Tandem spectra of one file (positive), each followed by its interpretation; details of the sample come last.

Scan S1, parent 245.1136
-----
137.071 → 18 "C7H9N2O+"
150.079 → 10
151.087 → 10 "C8H11N2O+ loss of C2H6O4"
184.084 → 10
185.099 → 10
186.100 → 191
197.092 → 11 "C9H13N2O3+ loss of CH4O2"
199.108 → 17 "C9H15N2O3+ loss of CH2O2"
209.092 → 39 "C10H13N2O3+ loss of 2 H2O"
227.102 → 12 "C10H15N2O4+ loss of H2O"
230.090 → 126 "C9H14N2O5+•"
245.113 → 1000 "C10H17N2O5+ precursor"
-----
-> Ion formula C10H17N2O5+; adduct and structure open. Likely class: Carboxylic acids and derivatives. Elutes at 0.6 min.

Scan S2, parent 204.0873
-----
84.045 → 262 "C4H6NO+"
85.029 → 220 "C4H5O2+"
96.045 → 107 "C5H6NO+"
97.029 → 60 "C5H5O2+"
98.060 → 120 "C5H8NO+"
126.055 → 538 "C6H8NO2+ loss of C2H6O3"
127.039 → 49 "C6H7O3+ loss of C2H7NO2"
138.055 → 1000 "C7H8NO2+ loss of CH6O3"
144.066 → 367 "C6H10NO3+ loss of C2H4O2"
145.050 → 43 "C6H9O4+ loss of C2H5NO"
168.066 → 162 "C8H10NO3+ loss of 2 H2O"
186.076 → 107 "C8H12NO4+ loss of H2O"
-----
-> Ion formula C8H14NO5+; adduct and structure open. Elutes at 0.7 min.

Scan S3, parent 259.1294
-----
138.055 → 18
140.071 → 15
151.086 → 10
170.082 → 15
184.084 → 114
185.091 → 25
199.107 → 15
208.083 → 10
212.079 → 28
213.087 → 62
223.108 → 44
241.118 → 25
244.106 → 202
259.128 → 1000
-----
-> No confident match or formula. Elutes at 0.7 min.

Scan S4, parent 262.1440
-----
152.071 → 5 "C8H10NO2+"
202.124 → 13 "C13H16NO+ loss of C2H4O2"
216.103 → 25 "C13H14NO2+ loss of C2H6O"
216.139 → 12 "C14H18NO+ loss of CH2O2"
218.118 → 12 "C13H16NO2+ loss of C2H4O"
244.097 → 7
244.135 → 27 "C15H18NO2+ loss of H2O"
244.171 → 7
262.144 → 1000 "C15H20NO3+ precursor"
-----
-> Ion formula C15H20NO3+; adduct and structure open. Elutes at 0.7 min.

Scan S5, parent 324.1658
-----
84.045 → 100 "C4H6NO+"
87.044 → 131 "C4H7O2+"
98.060 → 124 "C5H8NO+"
118.086 → 128 "C5H12NO2+"
130.086 → 499 "C6H12NO2+"
146.081 → 154 "C6H12NO3+"
160.097 → 318 "C7H14NO3+"
178.108 → 312 "C7H16NO4+"
230.139 → 61 "C11H20NO4+ loss of C2H6O4"
274.129 → 276 "C12H20NO6+ loss of CH6O2"
292.139 → 1000 "C12H22NO7+ loss of CH4O"
300.997 → 69
306.103 → 129
306.147 → 136
-----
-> C13H26NO8+; most likely C13H25NO8 as [M+H]+. No structure assigned. Likely class: Organooxygen compounds. Elutes at 0.9 min.

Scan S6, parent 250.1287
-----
96.045 → 78 "C5H6NO+"
98.060 → 53 "C5H8NO+"
126.055 → 137 "C6H8NO2+"
138.055 → 1000 "C7H8NO2+"
168.066 → 323 "C8H10NO3+ loss of C2H10O3"
200.092 → 51 "C9H14NO4+ loss of CH6O2"
218.102 → 98 "C9H16NO5+ loss of CH4O"
232.099 → 64
-----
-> C10H20NO6+; most likely C10H19NO6 as [M+H]+. No structure assigned. Likely class: Organooxygen compounds. Elutes at 0.9 min.

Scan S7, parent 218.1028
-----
84.045 → 119 "C4H6NO+"
85.029 → 77 "C4H5O2+"
96.045 → 125 "C5H6NO+"
98.060 → 100 "C5H8NO+"
111.044 → 49 "C6H7O2+"
126.055 → 237 "C6H8NO2+ loss of C3H8O3"
138.055 → 1000 "C7H8NO2+ loss of C2H8O3"
140.071 → 86 "C7H10NO2+ loss of C2H6O3"
141.055 → 80 "C7H9O3+ loss of C2H7NO2"
158.082 → 86 "C7H12NO3+ loss of C2H4O2"
168.066 → 195 "C8H10NO3+ loss of CH6O2"
-----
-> Ion formula C9H16NO5+; adduct and structure open. Likely class: Organooxygen compounds. Elutes at 1.0 min.

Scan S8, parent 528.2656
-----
81.034 → 52 "C5H5O+"
85.029 → 211 "C4H5O2+"
99.044 → 826 "C5H7O2+"
100.076 → 105 "C5H10NO+"
111.044 → 182 "C6H7O2+"
113.060 → 50 "C6H9O2+"
118.086 → 117 "C5H12NO2+"
138.055 → 117 "C7H8NO2+"
159.065 → 109 "C7H11O4+"
173.081 → 59 "C8H13O4+"
174.113 → 109 "C8H16NO3+"
192.123 → 1000 "C8H18NO4+"
338.182 → 119 "C14H28NO8+"
528.272 → 354 "C22H42NO13+ precursor"
-----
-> C22H42NO13+; most likely C22H41NO13 as [M+H]+. No structure assigned. Likely class: Organooxygen compounds. Elutes at 1.0 min.

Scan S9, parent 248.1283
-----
95.049 → 6 "C6H7O+"
111.044 → 6 "C6H7O2+"
126.055 → 16 "C6H8NO2+"
138.056 → 9 "C7H8NO2+"
142.050 → 6 "C6H8NO3+"
202.087 → 40 "C12H12NO2+ loss of C2H6O"
202.124 → 9
204.115 → 9 "C13H16O2+•"
204.138 → 8 "C13H18NO+ loss of CO2"
212.091 → 6
218.068 → 24
230.082 → 18
230.119 → 23
248.129 → 1000 "C14H18NO3+ precursor"
-----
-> Ion formula C14H18NO3+; adduct and structure open. Elutes at 1.1 min.

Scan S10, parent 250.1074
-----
111.044 → 46 "C6H7O2+"
124.076 → 147 "C7H10NO+"
126.055 → 69 "C6H8NO2+"
138.055 → 136 "C7H8NO2+"
140.071 → 55 "C7H10NO2+"
158.082 → 39 "C7H12NO3+ loss of C6H4O"
168.066 → 56 "C8H10NO3+ loss of C5H6O"
182.082 → 41 "C9H12NO3+ loss of C4H4O"
200.092 → 60 "C9H14NO4+ loss of C4H2"
204.102 → 58 "C12H14NO2+ loss of CH2O2"
218.102 → 78
232.097 → 95 "C13H14NO3+ loss of H2O"
232.134 → 36
250.108 → 1000 "C13H16NO4+ precursor"
-----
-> Ion formula C13H16NO4+; adduct and structure open. Elutes at 1.2 min.

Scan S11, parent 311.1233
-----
229.099 → 41
231.113 → 53 "C13H15N2O2+ loss of CH4O4"
247.107 → 91 "C13H15N2O3+ loss of CH2O2 + H2O"
248.092 → 52 "C13H14NO4+ loss of CH5NO2"
249.121 → 72
265.118 → 72 "C13H17N2O4+ loss of CH2O2"
267.135 → 42 "C13H19N2O4+ loss of CO2"
275.104 → 165 "C14H15N2O4+ loss of 2 H2O"
287.993 → 77
293.075 → 55
293.113 → 465 "C14H17N2O5+ loss of H2O"
293.150 → 39
294.098 → 56 "C14H16NO6+ loss of NH3"
311.124 → 1000 "C14H19N2O6+ precursor"
-----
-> C14H19N2O6+; most likely C14H18N2O6 as [M+H]+. No structure assigned. Elutes at 1.2 min.

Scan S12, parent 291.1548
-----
88.076 → 161 "C4H10NO+"
137.071 → 249 "C7H9N2O+"
140.071 → 68 "C7H10NO2+"
151.087 → 66 "C8H11N2O+"
169.097 → 790 "C8H13N2O2+"
179.082 → 757 "C9H11N2O2+"
181.097 → 229 "C9H13N2O2+"
193.097 → 1000 "C10H13N2O2+ loss of C2H10O4"
211.108 → 422 "C10H15N2O3+ loss of C2H8O3"
249.144 → 472 "C10H21N2O5+ loss of C2H2O"
273.086 → 120
273.124 → 98
273.158 → 76
274.109 → 63
-----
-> C12H23N2O6+; most likely C12H22N2O6 as [M+H]+. No structure assigned. Elutes at 1.2 min.

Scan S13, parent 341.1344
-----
111.044 → 230 "C6H7O2+"
175.076 → 36 "C11H11O2+"
277.075 → 76
277.114 → 68
278.102 → 62 "C14H16NO5+ loss of CH5NO2"
287.101 → 70 "C12H17NO7+•"
295.088 → 90
305.080 → 41
305.112 → 172 "C15H17N2O5+ loss of 2 H2O"
306.098 → 73 "C15H16NO6+ loss of H2O + NH3"
323.085 → 159
323.124 → 410 "C15H19N2O6+ loss of H2O"
324.105 → 123
341.136 → 1000 "C15H21N2O7+ precursor"
-----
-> Ion formula C15H21N2O7+; adduct and structure open. Elutes at 1.3 min.

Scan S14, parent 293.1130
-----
176.107 → 16 "C11H14NO+"
215.082 → 32 "C12H11N2O2+ loss of C2H6O3"
231.113 → 97 "C13H15N2O2+ loss of CH2O3"
233.092 → 18 "C12H13N2O3+ loss of C2H4O2"
247.108 → 55 "C13H15N2O3+ loss of CH2O2"
247.144 → 29
248.092 → 18 "C13H14NO4+ loss of CH3NO"
249.124 → 237 "C13H17N2O3+ loss of CO2"
249.161 → 18
257.092 → 36 "C14H13N2O3+ loss of 2 H2O"
265.118 → 18 "C13H17N2O4+ loss of CO"
275.103 → 120 "C14H15N2O4+ loss of H2O"
275.139 → 58
293.114 → 1000 "C14H17N2O5+ precursor"
-----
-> Ion formula C14H17N2O5+; adduct and structure open. Elutes at 1.3 min.

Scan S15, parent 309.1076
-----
124.112 → 158 "C8H14N+"
144.066 → 233 "C6H10NO3+"
184.133 → 46
190.072 → 90 "C7H12NO5+"
245.092 → 65 "C13H13N2O3+ loss of CH2O2 + H2O"
263.103 → 119 "C13H15N2O4+ loss of CH2O2"
264.107 → 139
265.118 → 66 "C13H17N2O4+ loss of CO2"
273.087 → 136 "C14H13N2O4+ loss of 2 H2O"
273.123 → 48
291.098 → 333 "C14H15N2O5+ loss of H2O"
291.134 → 316
292.082 → 65 "C14H14NO6+ loss of NH3"
309.108 → 1000 "C14H17N2O6+ precursor"
-----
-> Ion formula C14H17N2O6+; adduct and structure open. Elutes at 1.3 min.

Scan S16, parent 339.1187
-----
159.081 → 70 "C11H11O+"
229.087 → 85 "C14H13O3+"
232.097 → 76 "C13H14NO3+"
275.101 → 207 "C11H17NO7+•"
277.118 → 101 "C14H17N2O4+ loss of CH2O3"
278.103 → 62 "C14H16NO5+ loss of CH3NO2"
279.097 → 84 "C13H15N2O5+ loss of C2H4O2"
293.112 → 200 "C14H17N2O5+ loss of CH2O2"
303.094 → 142
303.132 → 115
321.108 → 622 "C15H17N2O6+ loss of H2O"
321.145 → 168
322.094 → 100 "C15H16NO7+ loss of NH3"
339.119 → 1000 "C15H19N2O7+ precursor"
-----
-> C15H19N2O7+; most likely C15H18N2O7 as [M+H]+. No structure assigned. Elutes at 1.7 min.

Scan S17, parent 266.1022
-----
138.128 → 100
174.091 → 104 "C11H12NO+ loss of C2H4O4"
182.118 → 71 "C10H16NO2+ loss of C3O3"
188.071 → 70 "C11H10NO2+ loss of C2H6O3"
202.086 → 181 "C12H12NO2+ loss of CH2O2 + H2O"
204.102 → 103 "C12H14NO2+ loss of CH2O3"
220.097 → 207 "C12H14NO3+ loss of CH2O2"
230.080 → 100 "C13H12NO3+ loss of 2 H2O"
234.076 → 59 "C12H12NO4+ loss of CH4O"
248.091 → 958 "C13H14NO4+ loss of H2O"
248.129 → 102
248.165 → 55
249.125 → 56
266.103 → 1000 "C13H16NO5+ precursor"
-----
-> C13H16NO5+; most likely C13H15NO5 as [M+H]+. No structure assigned. Elutes at 1.8 min.

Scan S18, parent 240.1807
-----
89.060 → 380 "C4H9O2+"
103.039 → 89 "C4H7O3+"
133.086 → 245
177.113 → 51 "C8H17O4+ loss of C2H9NO"
195.123 → 1000 "C8H19O5+ loss of C2H7N"
222.076 → 47
223.024 → 54
-----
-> C10H26NO5+; most likely C10H22O5 as [M+NH4]+. No structure assigned. Elutes at 1.8 min.
Possible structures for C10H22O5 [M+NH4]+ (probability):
3,6,9,12-Tetraoxatetradecan-1-ol, CCOCCOCCOCCOCCO: 43%
something else: 57%

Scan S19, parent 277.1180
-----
95.049 → 13 "C6H7O+"
98.060 → 11 "C5H8NO+"
188.038 → 11
213.104 → 38
215.119 → 20
231.114 → 87
232.098 → 13 "C13H14NO3+ loss of CH3NO"
233.129 → 35 "C13H17N2O2+ loss of CO2"
235.170 → 55
242.081 → 21 "C14H12NO3+ loss of H2O + NH3"
259.109 → 125 "C14H15N2O3+ loss of H2O"
259.144 → 28
260.091 → 49 "C14H14NO4+ loss of NH3"
277.119 → 1000 "C14H17N2O4+ precursor"
-----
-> Ion formula C14H17N2O4+; adduct and structure open. Elutes at 1.9 min.

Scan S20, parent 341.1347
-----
111.044 → 228 "C6H7O2+"
159.081 → 111 "C11H11O+"
261.132 → 200
277.073 → 106
277.115 → 168
281.112 → 103
295.085 → 110
295.128 → 158 "C14H19N2O5+ loss of CH2O2"
305.110 → 227
306.097 → 125 "C15H16NO6+ loss of H2O + NH3"
323.085 → 166
323.123 → 540 "C15H19N2O6+ loss of H2O"
324.106 → 189
341.135 → 1000 "C15H21N2O7+ precursor"
-----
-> Ion formula C15H21N2O7+; adduct and structure open. Elutes at 2.0 min.

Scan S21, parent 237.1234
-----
115.076 → 20 "C6H11O2+"
120.081 → 129 "C8H10N+"
138.103 → 24
147.092 → 25 "C9H11N2+ loss of C3H6O3"
191.084 → 32
191.119 → 37 "C11H15N2O+ loss of CH2O2"
193.097 → 33 "C10H13N2O2+ loss of C2H4O"
205.098 → 23 "C11H13N2O2+ loss of CH4O"
213.923 → 26
219.080 → 66
219.113 → 225 "C12H15N2O2+ loss of H2O"
219.150 → 21
220.097 → 47 "C12H14NO3+ loss of NH3"
237.124 → 1000 "C12H17N2O3+ precursor"
-----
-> Ion formula C12H17N2O3+; adduct and structure open. Elutes at 2.0 min.

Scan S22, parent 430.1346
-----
233.082 → 110 "C13H13O4+"
287.092 → 124 "C16H15O5+"
303.087 → 149 "C16H15O6+"
331.081 → 316 "C17H15O7+ loss of CH9NO4"
331.117 → 243
335.078 → 137 "C16H15O8+ loss of C2H9NO3"
348.113 → 128
349.093 → 513 "C17H17O8+ loss of CH7NO3"
349.130 → 115
367.104 → 344 "C17H19O9+ loss of CH5NO2"
377.087 → 591 "C18H17O9+ loss of 2 H2O + NH3"
377.126 → 283
395.097 → 1000 "C18H19O10+ loss of H2O + NH3"
413.105 → 466
-----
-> Best ion formula, uncertain: C18H24NO11+. Elutes at 2.0 min.

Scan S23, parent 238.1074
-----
120.081 → 51 "C8H10N+"
129.055 → 211 "C6H9O3+"
146.097 → 489 "C10H12N+ loss of C2H4O4"
174.092 → 66 "C11H12NO+ loss of CH2O2 + H2O"
178.050 → 43 "C9H8NO3+ loss of C3H8O"
178.087 → 54 "C10H12NO2+ loss of C2H4O2"
192.066 → 67 "C10H10NO3+ loss of C2H6O"
192.102 → 1000 "C11H14NO2+ loss of CH2O2"
202.087 → 66 "C12H12NO2+ loss of 2 H2O"
206.080 → 90
220.063 → 87
220.097 → 443 "C12H14NO3+ loss of H2O"
220.134 → 71
238.108 → 690 "C12H16NO4+ precursor"
-----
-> C12H16NO4+; most likely C12H15NO4 as [M+H]+. No structure assigned. Elutes at 2.1 min.

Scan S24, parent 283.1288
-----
88.040 → 77 "C3H6NO2+"
89.060 → 97 "C4H9O2+"
163.076 → 83 "C10H11O2+"
176.107 → 78 "C11H14NO+"
191.071 → 79 "C11H11O3+ loss of C2H8N2O2"
219.066 → 80 "C12H11O4+ loss of CH8N2O"
220.098 → 103 "C12H14NO3+ loss of CH5NO2"
237.124 → 203 "C12H17N2O3+ loss of CH2O2"
238.107 → 110 "C12H16NO4+ loss of CH3NO"
248.092 → 86 "C13H14NO4+ loss of H2O + NH3"
265.119 → 364 "C13H17N2O4+ loss of H2O"
265.155 → 107
266.103 → 173 "C13H16NO5+ loss of NH3"
283.130 → 1000 "C13H19N2O5+ precursor"
-----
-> Ion formula C13H19N2O5+; adduct and structure open. Elutes at 2.3 min.

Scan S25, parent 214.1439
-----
88.040 → 29 "C3H6NO2+"
93.070 → 30 "C7H9+"
105.070 → 35 "C8H9+"
119.086 → 138 "C9H11+ loss of C2H9NO3"
133.101 → 82 "C10H13+ loss of CH7NO3"
136.112 → 235 "C9H14N+ loss of C2H6O3"
142.086 → 58 "C7H12NO2+ loss of C4H8O"
154.123 → 120 "C9H16NO+ loss of C2H4O2"
178.123 → 46 "C11H16NO+ loss of 2 H2O"
196.024 → 84
196.060 → 58
196.097 → 43
196.133 → 247 "C11H18NO2+ loss of H2O"
214.144 → 1000 "C11H20NO3+ precursor"
-----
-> Ion formula C11H20NO3+; adduct and structure open. Elutes at 2.3 min.

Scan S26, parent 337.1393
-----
201.090 → 27
273.120 → 35 "C12H19NO6+•"
275.139 → 50 "C15H19N2O3+ loss of CH2O3"
291.092 → 31
291.133 → 63
293.150 → 27 "C15H21N2O4+ loss of CO2"
301.118 → 89 "C16H17N2O4+ loss of 2 H2O"
302.102 → 26 "C16H16NO5+ loss of H2O + NH3"
305.113 → 32 "C15H17N2O5+ loss of CH4O"
319.090 → 68
319.129 → 296 "C16H19N2O5+ loss of H2O"
319.166 → 26
320.114 → 34 "C16H18NO6+ loss of NH3"
337.140 → 1000 "C16H21N2O6+ precursor"
-----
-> Ion formula C16H21N2O6+; adduct and structure open. Elutes at 2.4 min.

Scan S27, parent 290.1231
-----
84.045 → 46 "C4H6NO+"
96.045 → 51 "C5H6NO+"
98.060 → 67 "C5H8NO+"
126.055 → 184 "C6H8NO2+"
138.055 → 1000 "C7H8NO2+"
144.066 → 175 "C6H10NO3+"
168.066 → 195 "C8H10NO3+"
186.076 → 129 "C8H12NO4+"
255.086 → 43 "C12H15O6+ loss of H2O + NH3"
272.075 → 74
-----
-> Ion formula C12H20NO7+; adduct and structure open. Likely class: Organooxygen compounds. Elutes at 2.6 min.

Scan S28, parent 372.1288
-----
273.112 → 365
291.091 → 465
291.123 → 425
308.115 → 383
309.099 → 431 "C15H17O7+ loss of CH5NO2"
319.082 → 404 "C16H15O7+ loss of 2 H2O + NH3"
319.118 → 598
336.109 → 599 "C16H18NO7+ loss of 2 H2O"
337.093 → 1000 "C16H17O8+ loss of H2O + NH3"
337.130 → 609
354.120 → 867 "C16H20NO8+ loss of H2O"
355.101 → 659
355.142 → 412
372.126 → 372 "C16H22NO9+ precursor"
-----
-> Ion formula C16H22NO9+; adduct and structure open. Elutes at 2.7 min.

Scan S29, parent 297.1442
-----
124.076 → 98 "C7H10NO+"
188.107 → 76 "C12H14NO+"
190.123 → 110 "C12H16NO+"
205.084 → 91
233.079 → 78
233.130 → 222
234.112 → 85 "C13H16NO3+ loss of CH5NO2"
251.140 → 83 "C13H19N2O3+ loss of CH2O2"
261.119 → 76
265.119 → 68 "C13H17N2O4+ loss of CH4O"
279.096 → 177
279.134 → 316 "C14H19N2O4+ loss of H2O"
280.118 → 157 "C14H18NO5+ loss of NH3"
297.145 → 1000 "C14H21N2O5+ precursor"
-----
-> Ion formula C14H21N2O5+; adduct and structure open. Elutes at 2.7 min.

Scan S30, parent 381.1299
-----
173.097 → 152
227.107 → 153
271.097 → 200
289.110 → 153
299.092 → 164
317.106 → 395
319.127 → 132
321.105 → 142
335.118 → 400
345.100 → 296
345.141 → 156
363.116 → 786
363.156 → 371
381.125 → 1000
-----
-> Unknown. Elutes at 2.8 min.

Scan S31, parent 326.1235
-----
234.114 → 174 "C13H16NO3+ loss of C2H4O4"
244.098 → 173 "C14H14NO3+ loss of CH6O4"
248.092 → 171 "C13H14NO4+ loss of C2H6O3"
262.108 → 437 "C14H16NO4+ loss of CH2O2 + H2O"
264.124 → 135 "C14H18NO4+ loss of CH2O3"
266.140 → 119
280.119 → 360 "C14H18NO5+ loss of CH2O2"
290.104 → 421 "C15H16NO5+ loss of 2 H2O"
308.078 → 220
308.114 → 961 "C15H18NO6+ loss of H2O"
308.150 → 172
308.188 → 140
309.144 → 271
326.125 → 1000 "C15H20NO7+ precursor"
-----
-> Ion formula C15H20NO7+; adduct and structure open. Elutes at 2.8 min.

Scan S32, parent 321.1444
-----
229.097 → 44 "C13H13N2O2+ loss of C3H8O3"
231.158 → 81
259.150 → 43
261.123 → 32 "C14H17N2O3+ loss of C2H4O2"
271.108 → 31 "C15H15N2O3+ loss of CH6O2"
272.092 → 31 "C15H14NO4+ loss of CH7NO"
275.105 → 55
275.138 → 54
277.157 → 36
285.121 → 29
289.118 → 259 "C15H17N2O4+ loss of CH4O"
303.096 → 98
303.134 → 278 "C16H19N2O4+ loss of H2O"
321.146 → 1000 "C16H21N2O5+ precursor"
-----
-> Ion formula C16H21N2O5+; adduct and structure open. Elutes at 2.8 min.

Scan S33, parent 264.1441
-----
98.060 → 522 "C5H8NO+"
113.060 → 392 "C6H9O2+"
127.076 → 294 "C7H11O2+"
132.066 → 842 "C5H10NO3+"
140.071 → 1000 "C7H10NO2+"
141.055 → 459 "C7H9O3+"
142.050 → 448 "C6H8NO3+"
150.055 → 574 "C8H8NO2+"
155.071 → 629 "C8H11O3+"
172.097 → 284 "C8H14NO3+ loss of C3H8O3"
182.082 → 306 "C9H12NO3+ loss of C2H10O3"
232.118 → 838 "C10H18NO5+ loss of CH4O"
246.112 → 369
246.134 → 335 "C11H20NO5+ loss of H2O"
-----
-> C11H22NO6+; most likely C11H21NO6 as [M+H]+. No structure assigned. Elutes at 2.8 min.

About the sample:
Source given for the study: environmental samples
MS platform: Q-Exactive
Preparation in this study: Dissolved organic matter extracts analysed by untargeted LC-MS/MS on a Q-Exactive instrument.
Method: Q-Exactive LC-MS/MS
Material: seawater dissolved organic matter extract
Data set: DOM Scripps Pier - 02162016
Accession: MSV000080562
